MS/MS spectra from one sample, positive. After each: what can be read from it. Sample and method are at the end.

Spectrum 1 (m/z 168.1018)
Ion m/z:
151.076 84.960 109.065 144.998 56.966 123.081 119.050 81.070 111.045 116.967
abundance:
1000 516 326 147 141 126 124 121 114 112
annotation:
[C9H11O2+ (loss of NH3)] - [C7H9O+ (loss of C2H5NO)] - - [C8H11O+ (loss of CH3NO)] [C8H7O+ (loss of CH7NO)] [C6H9+ (loss of C3H5NO2)] [C6H7O2+ (loss of C3H7N)] -
Identity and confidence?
Ion formula C9H14NO2+; adduct and structure open. (p = 1.00).

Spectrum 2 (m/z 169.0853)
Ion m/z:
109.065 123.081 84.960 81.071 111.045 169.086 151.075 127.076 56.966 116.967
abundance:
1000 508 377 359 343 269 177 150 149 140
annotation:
[C7H9O+ (loss of C2H4O2)] [C8H11O+ (loss of CH2O2)] - [C6H9+ (loss of C3H4O3)] [C6H7O2+ (loss of C3H6O)] [precursor] [C9H11O2+ (loss of H2O)] [C7H11O2+ (loss of C2H2O)] - -
Identity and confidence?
Likely formula C9H12O3 ([M+H]+, ion C9H13O3+). (p = 0.90).
Structure candidates for C9H12O3 [M+H]+, most likely first: 3-methyl-2-(3-oxobutyl)-2H-furan-5-one, CC(=O)CCC1OC(=O)C=C1C, p=0.18; 3,5-dimethyl-5-(2-oxopropyl)furan-2-one, CC(=O)CC1(C)C=C(C)C(=O)O1, p=0.14; CC(=O)CCC1=C(C)COC1=O (in silico), p=0.07; CC(=O)CC1OC(=O)C(C)=C1C (in silico), p=0.03; none of these, p=0.58

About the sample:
Mass spectrometer: Q Exactive
Preparation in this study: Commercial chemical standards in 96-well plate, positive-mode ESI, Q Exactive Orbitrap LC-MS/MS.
Sample: material: 3-METHOXYTYRAMINE; method: positive ESI, Q Exactive Orbitrap; run type: standard
Study: MSMS-Chooser - GNPS00005
Keywords: MSMS-Chooser, Chemical Standards, GNPS
